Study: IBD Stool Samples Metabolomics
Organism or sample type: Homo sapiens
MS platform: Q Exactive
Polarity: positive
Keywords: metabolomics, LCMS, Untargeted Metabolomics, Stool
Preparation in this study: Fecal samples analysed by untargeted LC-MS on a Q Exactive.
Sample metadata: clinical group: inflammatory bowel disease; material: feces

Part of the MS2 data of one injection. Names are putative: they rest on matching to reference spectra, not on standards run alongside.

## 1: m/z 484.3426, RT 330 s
STRONG (> 50 %): 110.060 [C6H8NO+], 339.269 [C24H35O+ loss of C6H11NO3], 448.321 [C30H42NO2+ loss of 2 H2O]
MEDIUM (10–50 %): 81.070 [C6H9+], 95.086 [C7H11+], 107.086 [C8H11+], 121.102 [C9H13+], 133.102 [C10H13+], 135.117 [C10H15+], 147.117 [C11H15+], 149.133 [C11H17+], 161.133 [C12H17+], 192.102 [C11H14NO2+], 201.164 [C15H21+], 203.144 [C14H19O+], 211.148 [C16H19+], 215.180 [C16H23+], 229.159 [C16H21O+], 321.258 [C24H33+ loss of C6H13NO4], 322.262, 340.271, 449.325
Which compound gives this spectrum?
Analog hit: Phe-DCA | CC(CCC(=O)NC(Cc1ccccc1)C(=O)O)C1CCC2C3CCC4CC(O)CCC4(C)C3CC(O)C12C | [M+H]+ | delta -56.0262 | -C3H4O. So [M+H]+ of C30H45NO4. The formula is firmer than the structure.

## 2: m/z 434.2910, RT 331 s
STRONG (> 50 %): 136.040 [C7H6NO2+], 149.096 [C10H13O+], 154.050 [C7H8NO3+]
MEDIUM (10–50 %): 57.070 [C4H9+], 67.055 [C5H7+], 69.070 [C5H9+], 81.070 [C6H9+], 83.086 [C6H11+], 89.060, 90.977, 91.890, 95.086 [C7H11+], 97.065 [C6H9O+], 97.101 [C7H13+], 109.101 [C8H13+], 121.101 [C9H13+], 255.211 [C19H27+ loss of C6H13NO5], 256.214, 273.221 [C19H29O+ loss of C6H11NO4], 416.279 [C25H38NO4+ loss of H2O]
WEAK (≤ 10 %): 133.086, 165.091 [C10H13O2+]
Best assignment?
Composition C25H40NO5+; not identified further. Class: Benzene and substituted derivatives.

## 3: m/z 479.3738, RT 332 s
STRONG (> 50 %): 165.091 [C10H13O2+]
MEDIUM (10–50 %): 81.070 [C6H9+], 95.086 [C7H11+], 149.096 [C10H13O+], 151.076 [C9H11O2+], 167.070 [C9H11O3+], 191.107 [C12H15O2+], 205.123 [C13H17O2+], 343.221
WEAK (≤ 10 %): 55.997, 69.070 [C5H9+], 71.086 [C5H11+], 82.945, 90.977, 109.101 [C8H13+], 166.095, 170.883, 191.180 [C14H23+], 302.055, 447.531
What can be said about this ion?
Ion C29H51O5+, likely [M+H]+ of C29H50O5; structure open. Class: Prenol lipids.
Possible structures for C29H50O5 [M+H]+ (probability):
Cc1c(C)c2c(c(C)c1O)CCC(C)(CCCC(C)CCCC(C)(O)CCC(O)C(C)(C)O)O2 (30%)
Cc1c(C)c2c(c(C)c1O)CCC(C)(CCCC(CO)CCCC(CO)CCCC(C)CO)O2 (12%)
CCC(O)C(O)CCC(C)(O)CCCC(C)CCCC1(C)CCc2c(C)c(O)c(C)c(C)c2O1 (6%)
other (52%)

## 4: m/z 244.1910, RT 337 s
STRONG (> 50 %): 226.180 [C13H24NO2+ loss of H2O]
MEDIUM (10–50 %): 81.070 [C6H9+ loss of C7H17NO3], 97.101 [C7H13+ loss of C6H13NO3], 121.101 [C9H13+ loss of C4H13NO3], 163.148 [C12H19+ loss of CH7NO3], 180.175 [C12H22N+ loss of CH2O2 + H2O], 227.184
WEAK (≤ 10 %): 69.070 [C5H9+ loss of C8H17NO3], 83.086 [C6H11+ loss of C7H15NO3], 93.070 [C7H9+ loss of C6H17NO3], 95.086 [C7H11+ loss of C6H15NO3], 107.086 [C8H11+ loss of C5H15NO3], 107.967, 109.065 [C7H9O+ loss of C6H17NO2], 109.101 [C8H13+ loss of C5H13NO3], 114.091 [C6H12NO+ loss of C7H14O2], 135.117 [C10H15+ loss of C3H11NO3], 169.086, 173.133 [C13H17+ loss of H9NO3], 181.159 [C12H21O+ loss of CH5NO2], 198.186 [C12H24NO+ loss of CH2O2], 208.171 [C13H22NO+ loss of 2 H2O]
What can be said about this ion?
Ion C13H26NO3+, likely [M+H]+ of C13H25NO3; structure open. Class: Fatty Acyls.
Possible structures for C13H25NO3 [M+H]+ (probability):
13-amino-13-oxotridecanoic acid, NC(=O)CCCCCCCCCCCC(=O)O (in silico) (21%)
other (79%)

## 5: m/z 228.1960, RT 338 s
STRONG (> 50 %): 95.086 [C7H11+ loss of C6H15NO2], 100.112 [C6H14N+ loss of C7H12O2], 109.101 [C8H13+ loss of C5H13NO2], 175.149 [C13H19+ loss of 2 H2O + NH3]
MEDIUM (10–50 %): 55.055 [C4H7+ loss of C9H19NO2], 67.055 [C5H7+ loss of C8H19NO2], 69.070 [C5H9+ loss of C8H17NO2], 81.070 [C6H9+ loss of C7H17NO2], 83.086 [C6H11+ loss of C7H15NO2], 90.977, 93.070 [C7H9+ loss of C6H17NO2], 97.101 [C7H13+ loss of C6H13NO2], 119.086 [C9H11+ loss of C4H15NO2], 119.976, 133.102 [C10H13+ loss of C3H13NO2], 137.097, 147.117 [C11H15+ loss of C2H11NO2], 149.133 [C11H17+ loss of C2H9NO2], 163.965, 193.159 [C13H21O+ loss of H2O + NH3], 209.165, 228.196 [C13H26NO2+ precursor]
What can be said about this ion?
Composition C13H26NO2+; not identified further.

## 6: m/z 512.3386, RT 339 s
STRONG (> 50 %): 81.070 [C6H9+], 95.086 [C7H11+], 107.086 [C8H11+], 109.101 [C8H13+], 121.101 [C9H13+], 135.117 [C10H15+], 136.040 [C7H6NO2+], 149.133 [C11H17+], 154.050 [C7H8NO3+], 177.128 [C12H17O+], 236.092 [C12H14NO4+], 323.274 [C24H35+ loss of C7H11NO5], 341.284 [C24H37O+ loss of C7H9NO4], 494.327 [C31H44NO4+ loss of H2O], 512.339 [C31H46NO5+ precursor]
MEDIUM (10–50 %): 133.102 [C10H13+], 147.117 [C11H15+], 149.096 [C10H13O+], 159.117 [C12H15+], 161.133 [C12H17+], 163.148 [C12H19+], 191.144 [C13H19O+]
What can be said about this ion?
Ion C31H46NO5+, likely [M+H]+ of C31H45NO5; structure open. Class: Steroids and steroid derivatives.
Possible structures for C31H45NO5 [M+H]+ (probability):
CC(CCC(=O)Nc1ccc(O)c(C(=O)O)c1)C1CCC2C3CCC4CC(O)CCC4(C)C3CCC12C (in silico) (20%)
CC(CCC(=O)Nc1ccc(O)c(C(=O)O)c1)C1CCC2C3C(O)CC4CCCCC4(C)C3CCC12C (5%)
other (75%)

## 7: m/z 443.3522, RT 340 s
STRONG (> 50 %): 149.096 [C10H13O+], 165.091 [C10H13O2+]
MEDIUM (10–50 %): 90.977, 95.086 [C7H11+], 166.095
WEAK (≤ 10 %): 55.055 [C4H7+], 69.070 [C5H9+], 81.070 [C6H9+], 83.086 [C6H11+], 91.891, 109.102 [C8H13+], 149.133 [C11H17+], 150.100, 151.076 [C9H11O2+], 164.971, 191.107 [C12H15O2+], 205.123 [C13H17O2+], 272.268, 443.356 [C29H47O3+ precursor]
Which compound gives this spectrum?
Composition C29H47O3+; not identified further. Class: Prenol lipids.

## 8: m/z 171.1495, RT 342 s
STRONG (> 50 %): 89.071 [C3H9N2O+ loss of C6H10], 100.112 [C6H14N+ loss of C3H5NO]
MEDIUM (10–50 %): 72.045 [C3H6NO+ loss of C6H13N], 72.081 [C4H10N+ loss of C5H9NO], 88.953, 111.081 [C7H11O+ loss of C2H8N2], 142.147, 171.150 [C9H19N2O+ precursor]
WEAK (≤ 10 %): 55.055 [C4H7+ loss of C5H12N2O], 60.045 [C2H6NO+ loss of C7H13N], 67.055 [C5H7+ loss of C4H12N2O], 83.086 [C6H11+ loss of C3H8N2O], 91.890, 95.086 [C7H11+ loss of C2H8N2O], 101.116, 109.102 [C8H13+ loss of CH6N2O], 112.076 [C6H10NO+ loss of C3H9N], 113.108 [C6H13N2+ loss of C3H6O], 126.092 [C7H12NO+ loss of C2H7N], 128.144 [C8H18N+ loss of HNCO], 148.028, 150.015
Best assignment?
Ion C9H19N2O+, likely [M+H]+ of C9H18N2O; structure open.
Possible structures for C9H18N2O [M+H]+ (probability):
3-amino-N-cyclohexylpropanamide, NCCC(=O)NC1CCCCC1 (4%)
1-Cyclohexyl-3-ethylurea, CCNC(=O)NC1CCCCC1 (4%)
2-amino-N-cyclohexylpropanamide, CC(N)C(=O)NC1CCCCC1 (3%)
other (89%)

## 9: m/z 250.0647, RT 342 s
STRONG (> 50 %): 156.012 [C6H6NO2S+ (*S(=O)(=O)c1ccc(N)cc1)], 250.065 [C11H12N3O2S+ precursor]
MEDIUM (10–50 %): 92.050 [C6H6N+ (*c1ccc(N)cc1)], 95.061 [C5H7N2+ (*Nc1ccccn1)], 108.045 [C6H6NO+ loss of C5H6N2OS], 184.087 [C11H10N3+ loss of H2O2S]
WEAK (≤ 10 %): 81.070, 91.890, 93.057, 139.917, 157.007 [C5H5N2O2S+ (*S(=O)(=O)Nc1ccccn1)], 157.015, 185.091
Identity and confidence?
C11H11N3O2S, seen as [M+H]+. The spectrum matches Sulfapyridine, Nc1ccc(S(=O)(=O)Nc2ccccn2)cc1 (MSI level 2). A positional isomer or stereoisomer could give the same spectrum. Belongs to Benzenoids / Benzene and substituted derivatives.

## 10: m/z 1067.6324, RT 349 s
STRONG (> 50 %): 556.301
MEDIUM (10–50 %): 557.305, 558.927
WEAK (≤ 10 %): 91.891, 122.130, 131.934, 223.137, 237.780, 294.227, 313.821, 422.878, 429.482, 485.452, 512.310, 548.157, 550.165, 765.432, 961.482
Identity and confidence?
No annotation.

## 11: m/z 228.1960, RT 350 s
STRONG (> 50 %): 95.086 [C7H11+ loss of C6H15NO2], 100.112 [C6H14N+ loss of C7H12O2], 109.101 [C8H13+ loss of C5H13NO2], 175.148 [C13H19+ loss of 2 H2O + NH3]
MEDIUM (10–50 %): 55.055 [C4H7+ loss of C9H19NO2], 67.055 [C5H7+ loss of C8H19NO2], 69.070 [C5H9+ loss of C8H17NO2], 81.070 [C6H9+ loss of C7H17NO2], 83.086 [C6H11+ loss of C7H15NO2], 91.891, 93.070 [C7H9+ loss of C6H17NO2], 97.101 [C7H13+ loss of C6H13NO2], 111.081 [C7H11O+ loss of C6H15NO], 119.086 [C9H11+ loss of C4H15NO2], 119.975, 123.117 [C9H15+ loss of C4H11NO2], 133.102 [C10H13+ loss of C3H13NO2], 147.117 [C11H15+ loss of C2H11NO2], 151.148 [C11H19+ loss of C2H7NO2], 163.965, 193.159 [C13H21O+ loss of H2O + NH3], 228.196 [C13H26NO2+ precursor]
Which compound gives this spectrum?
Composition C13H26NO2+; not identified further.

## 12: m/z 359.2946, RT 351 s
STRONG (> 50 %): 81.070 [C6H9+], 95.086 [C7H11+], 135.117 [C10H15+], 149.133 [C11H17+], 359.295 [C24H39O2+ precursor]
MEDIUM (10–50 %): 69.070 [C5H9+], 83.086 [C6H11+], 93.070 [C7H9+], 107.086 [C8H11+], 109.101 [C8H13+], 121.101 [C9H13+], 123.117 [C9H15+], 133.102 [C10H13+], 163.076, 163.148 [C12H19+ loss of C12H20O2], 177.164 [C13H21+ loss of C11H18O2], 181.123 [C11H17O2+ loss of C13H22], 195.139 [C12H19O2+ loss of C12H20], 203.180 [C15H23+ loss of C9H16O2], 249.185 [C16H25O2+ loss of C8H14], 263.201 [C17H27O2+ loss of C7H12], 341.284 [C24H37O+ loss of H2O]
Annotation?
[M+H-H2O]+, C24H40O3, CC(CCC(=O)O)C1CCC2C3CCC4CC(O)CCC4(C)C3CCC12C, Lithocholic acid [level 2]. Compound class: Lipids and lipid-like molecules > Steroids and steroid derivatives.

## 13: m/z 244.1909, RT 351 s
STRONG (> 50 %): 226.180 [C13H24NO2+ loss of H2O]
MEDIUM (10–50 %): 81.070 [C6H9+ loss of C7H17NO3], 83.086 [C6H11+ loss of C7H15NO3], 107.086 [C8H11+ loss of C5H15NO3], 121.101 [C9H13+ loss of C4H13NO3], 163.148 [C12H19+ loss of CH7NO3], 180.175 [C12H22N+ loss of CH2O2 + H2O], 181.159 [C12H21O+ loss of CH5NO2], 208.170 [C13H22NO+ loss of 2 H2O], 227.184
WEAK (≤ 10 %): 67.055 [C5H7+ loss of C8H19NO3], 91.889, 95.086 [C7H11+ loss of C6H15NO3], 97.101 [C7H13+ loss of C6H13NO3], 109.065 [C7H9O+ loss of C6H17NO2], 109.102 [C8H13+ loss of C5H13NO3], 164.152, 169.086, 173.133 [C13H17+ loss of H9NO3], 198.186 [C12H24NO+ loss of CH2O2], 209.174
Which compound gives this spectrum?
Ion C13H26NO3+, likely [M+H]+ of C13H25NO3; structure open. Class: Fatty Acyls.
Possible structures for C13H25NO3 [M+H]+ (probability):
13-amino-13-oxotridecanoic acid, NC(=O)CCCCCCCCCCCC(=O)O (in silico) (21%)
other (79%)

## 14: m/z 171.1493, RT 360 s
STRONG (> 50 %): 100.112 [C6H14N+ loss of C3H5NO]
MEDIUM (10–50 %): 72.045 [C3H6NO+ loss of C6H13N], 83.086 [C6H11+ loss of C3H8N2O], 89.071 [C3H9N2O+ loss of C6H10], 111.081 [C7H11O+ loss of C2H8N2], 128.144 [C8H18N+ loss of HNCO], 142.147, 171.149 [C9H19N2O+ precursor]
WEAK (≤ 10 %): 55.055 [C4H7+ loss of C5H12N2O], 67.055 [C5H7+ loss of C4H12N2O], 71.049 [C4H7O+ loss of C5H12N2], 72.081 [C4H10N+ loss of C5H9NO], 81.070 [C6H9+ loss of C3H10N2O], 86.097 [C5H12N+ loss of C4H7NO], 88.953, 95.086 [C7H11+ loss of C2H8N2O], 101.116, 109.101 [C8H13+ loss of CH6N2O], 111.092 [C6H11N2+ loss of C3H8O], 125.096 [C8H13O+ loss of CH6N2], 130.061, 153.091
Best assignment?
Ion C9H19N2O+, likely [M+H]+ of C9H18N2O; structure open.
Possible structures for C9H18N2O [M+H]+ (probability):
3-amino-N-cyclohexylpropanamide, NCCC(=O)NC1CCCCC1 (4%)
1-Cyclohexyl-3-ethylurea, CCNC(=O)NC1CCCCC1 (4%)
2-amino-N-cyclohexylpropanamide, CC(N)C(=O)NC1CCCCC1 (3%)
other (89%)

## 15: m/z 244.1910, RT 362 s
STRONG (> 50 %): 226.180 [C13H24NO2+ loss of H2O]
MEDIUM (10–50 %): 81.070 [C6H9+ loss of C7H17NO3], 83.086 [C6H11+ loss of C7H15NO3], 90.977, 107.967, 163.148 [C12H19+ loss of CH7NO3], 169.086, 180.175 [C12H22N+ loss of CH2O2 + H2O], 208.170 [C13H22NO+ loss of 2 H2O], 227.184
WEAK (≤ 10 %): 57.070 [C4H9+ loss of C9H17NO3], 91.890, 95.086 [C7H11+ loss of C6H15NO3], 97.065 [C6H9O+ loss of C7H17NO2], 97.101 [C7H13+ loss of C6H13NO3], 107.086 [C8H11+ loss of C5H15NO3], 109.065 [C7H9O+ loss of C6H17NO2], 121.101 [C9H13+ loss of C4H13NO3], 123.081 [C8H11O+ loss of C5H15NO2], 162.907, 173.132 [C13H17+ loss of H9NO3], 181.159 [C12H21O+ loss of CH5NO2]
Identity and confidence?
Ion C13H26NO3+, likely [M+H]+ of C13H25NO3; structure open. Class: Fatty Acyls.
Possible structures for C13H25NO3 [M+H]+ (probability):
13-amino-13-oxotridecanoic acid, NC(=O)CCCCCCCCCCCC(=O)O (in silico) (13%)
N-Undecanoylglycine, CCCCCCCCCCC(=O)NCC(=O)O (5%)
other (82%)

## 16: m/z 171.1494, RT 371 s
STRONG (> 50 %): 100.112 [C6H14N+ loss of C3H5NO], 171.150 [C9H19N2O+ precursor]
MEDIUM (10–50 %): 72.045 [C3H6NO+ loss of C6H13N], 72.081 [C4H10N+ loss of C5H9NO], 83.086 [C6H11+ loss of C3H8N2O], 89.071 [C3H9N2O+ loss of C6H10], 109.101 [C8H13+ loss of CH6N2O], 128.144 [C8H18N+ loss of HNCO]
WEAK (≤ 10 %): 55.055 [C4H7+ loss of C5H12N2O], 67.055 [C5H7+ loss of C4H12N2O], 71.049 [C4H7O+ loss of C5H12N2], 74.060 [C3H8NO+ loss of C6H11N], 86.097 [C5H12N+ loss of C4H7NO], 88.953, 95.086 [C7H11+ loss of C2H8N2O], 97.065 [C6H9O+ loss of C3H10N2], 111.044, 111.056, 111.081 [C7H11O+ loss of C2H8N2], 142.147, 147.186, 149.940
Which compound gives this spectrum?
Ion C9H19N2O+, likely [M+H]+ of C9H18N2O; structure open.
Possible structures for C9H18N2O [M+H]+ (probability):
3-amino-N-cyclohexylpropanamide, NCCC(=O)NC1CCCCC1 (4%)
1-Cyclohexyl-3-ethylurea, CCNC(=O)NC1CCCCC1 (4%)
2-amino-N-cyclohexylpropanamide, CC(N)C(=O)NC1CCCCC1 (3%)
other (89%)

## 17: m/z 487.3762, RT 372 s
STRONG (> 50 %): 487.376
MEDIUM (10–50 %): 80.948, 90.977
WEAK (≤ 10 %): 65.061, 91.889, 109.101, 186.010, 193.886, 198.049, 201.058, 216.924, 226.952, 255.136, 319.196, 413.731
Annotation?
Not annotated.

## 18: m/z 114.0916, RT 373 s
STRONG (> 50 %): 72.081 [C4H10N+ loss of C2H2O], 114.092 [C6H12NO+ precursor]
MEDIUM (10–50 %): 70.065 [C4H8N+ loss of C2H4O], 71.029, 96.081 [C6H10N+ loss of H2O]
WEAK (≤ 10 %): 55.055 [C4H7+ loss of C2H5NO], 56.050 [C3H6N+ loss of C3H6O], 58.066 [C3H8N+ loss of C3H4O], 60.045 [C2H6NO+ loss of C4H6], 68.050 [C4H6N+ loss of C2H6O], 69.045, 69.070 [C5H9+ loss of CH3NO], 71.069, 73.076, 74.097, 79.055 [C6H7+ loss of H2O + NH3], 80.035, 83.061, 86.060 [C4H8NO+ loss of C2H4], 86.084, 97.065 [C6H9O+ loss of NH3], 98.097
Which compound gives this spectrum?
Composition C6H12NO+; not identified further.

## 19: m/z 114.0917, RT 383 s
STRONG (> 50 %): 72.081 [C4H10N+ loss of C2H2O], 114.092 [C6H12NO+ precursor]
MEDIUM (10–50 %): 58.066 [C3H8N+ loss of C3H4O], 70.065 [C4H8N+ loss of C2H4O], 71.029, 73.076, 74.097, 80.035, 96.081 [C6H10N+ loss of H2O]
WEAK (≤ 10 %): 55.055 [C4H7+ loss of C2H5NO], 56.050 [C3H6N+ loss of C3H6O], 60.045 [C2H6NO+ loss of C4H6], 69.045, 69.070 [C5H9+ loss of CH3NO], 71.069, 72.937, 79.054 [C6H7+ loss of H2O + NH3], 83.061, 90.001, 97.065 [C6H9O+ loss of NH3], 97.084, 98.097
What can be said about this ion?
Composition C6H12NO+; not identified further.

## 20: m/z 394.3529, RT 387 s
STRONG (> 50 %): 89.060, 133.086, 195.123 [C8H19O5+ loss of C13H29N]
MEDIUM (10–50 %): 71.086 [C5H11+], 196.126
WEAK (≤ 10 %): 57.070 [C4H9+], 91.889, 97.128, 107.071 [C4H11O3+], 113.000, 118.997, 151.096 [C6H15O4+], 210.976, 215.895, 329.102
Best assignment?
Ion C21H48NO5+, likely [M+NH4]+ of C21H44O5; structure open. Class: Organooxygen compounds.
Possible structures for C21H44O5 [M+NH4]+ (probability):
2-[2-[2-(2-tridecoxyethoxy)ethoxy]ethoxy]ethanol, CCCCCCCCCCCCCOCCOCCOCCOCCO (13%)
2-[2-[2-(2-tridecan-7-yloxyethoxy)ethoxy]ethoxy]ethanol, CCCCCCC(CCCCCC)OCCOCCOCCOCCO (6%)
CCCCCCCCCCCC(C)OCCOCCOCCOCCO (in silico) (4%)
other (77%)

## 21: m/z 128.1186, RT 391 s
STRONG (> 50 %): 111.092 [C6H11N2+ loss of NH3]
MEDIUM (10–50 %): 59.061 [C2H7N2+ loss of C4H7N], 60.045, 70.066 [C4H8N+ loss of C2H6N2], 82.065 [C5H8N+ loss of CH6N2], 83.061 [C4H7N2+ loss of C2H7N], 85.076 [C4H9N2+ loss of C2H5N], 86.060
WEAK (≤ 10 %): 55.055 [C4H7+ loss of C2H7N3], 58.066 [C3H8N+ loss of C3H6N2], 71.049, 72.081 [C4H10N+ loss of C2H4N2], 83.086, 84.045, 84.081 [C5H10N+ loss of CH4N2], 86.096 [C5H12N+ loss of CH2N2], 112.076, 112.095, 128.119 [C6H14N3+ precursor]
What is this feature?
Composition C6H14N3+; not identified further.
Possible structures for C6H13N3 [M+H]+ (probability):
2-(2-methyl-4,5-dihydroimidazol-1-yl)ethanamine, CC1=NCCN1CCN (10%)
other (90%)

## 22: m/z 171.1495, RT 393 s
STRONG (> 50 %): 100.112 [C6H14N+ loss of C3H5NO]
MEDIUM (10–50 %): 72.045 [C3H6NO+ loss of C6H13N], 72.081 [C4H10N+ loss of C5H9NO], 89.071 [C3H9N2O+ loss of C6H10], 109.101 [C8H13+ loss of CH6N2O], 128.144 [C8H18N+ loss of HNCO], 171.149 [C9H19N2O+ precursor]
WEAK (≤ 10 %): 55.055 [C4H7+ loss of C5H12N2O], 60.045 [C2H6NO+ loss of C7H13N], 71.050 [C4H7O+ loss of C5H12N2], 74.060 [C3H8NO+ loss of C6H11N], 83.086 [C6H11+ loss of C3H8N2O], 86.097 [C5H12N+ loss of C4H7NO], 93.070 [C7H9+ loss of C2H10N2O], 95.086 [C7H11+ loss of C2H8N2O], 97.065 [C6H9O+ loss of C3H10N2], 101.116, 111.081 [C7H11O+ loss of C2H8N2], 116.071, 149.832, 149.941, 164.900
Annotation?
Ion C9H19N2O+, likely [M+H]+ of C9H18N2O; structure open.
Possible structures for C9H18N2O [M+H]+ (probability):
3-amino-N-cyclohexylpropanamide, NCCC(=O)NC1CCCCC1 (4%)
1-Cyclohexyl-3-ethylurea, CCNC(=O)NC1CCCCC1 (4%)
2-amino-N-cyclohexylpropanamide, CC(N)C(=O)NC1CCCCC1 (3%)
other (89%)

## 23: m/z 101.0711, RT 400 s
STRONG (> 50 %): 59.061 [C2H7N2+ loss of C2H2O]
MEDIUM (10–50 %): 60.045 [C2H6NO+ loss of C2H3N]
WEAK (≤ 10 %): 74.097, 101.071 [C4H9N2O+ precursor]
Best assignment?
Ion C4H9N2O+, likely [M+H]+ of C4H8N2O; structure open. Class: Carboxylic acids and derivatives.
Possible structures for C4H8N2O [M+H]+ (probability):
CC(=O)N(C)C=N (in silico) (20%)
other (80%)

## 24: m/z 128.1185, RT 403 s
STRONG (> 50 %): 111.092 [C6H11N2+ loss of NH3]
MEDIUM (10–50 %): 59.061 [C2H7N2+ loss of C4H7N], 60.045, 70.065 [C4H8N+ loss of C2H6N2], 82.065 [C5H8N+ loss of CH6N2], 83.060 [C4H7N2+ loss of C2H7N], 85.076 [C4H9N2+ loss of C2H5N], 128.119 [C6H14N3+ precursor]
WEAK (≤ 10 %): 58.066 [C3H8N+ loss of C3H6N2], 71.049, 84.081 [C5H10N+ loss of CH4N2], 86.060, 87.092 [C4H11N2+ loss of C2H3N], 88.076, 112.095
Best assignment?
Composition C6H14N3+; not identified further.
Possible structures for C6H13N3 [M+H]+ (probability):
2-(2-methyl-4,5-dihydroimidazol-1-yl)ethanamine, CC1=NCCN1CCN (10%)
other (90%)

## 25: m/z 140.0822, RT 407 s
STRONG (> 50 %): 98.071 [C4H8N3+ loss of C2H2O]
MEDIUM (10–50 %): 70.066 [C4H8N+ loss of C2H2N2O], 74.097, 97.076 [C5H9N2+ loss of HNCO], 98.097, 99.055 [C4H7N2O+ loss of C2H3N], 113.964, 116.972, 122.072 [C6H8N3+ loss of H2O], 140.082 [C6H10N3O+ precursor]
WEAK (≤ 10 %): 57.045 [C2H5N2+ loss of C4H5NO], 58.029 [C2H4NO+ loss of C4H6N2], 59.061 [C2H7N2+ loss of C4H3NO], 72.081 [C4H10N+ loss of C2N2O], 81.045 [C4H5N2+ loss of C2H5NO], 82.065 [C5H8N+ loss of CH2N2O], 85.029, 96.081, 98.961, 99.092, 111.092, 118.968
What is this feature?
Ion C6H10N3O+, likely [M+H]+ of C6H9N3O; structure open.
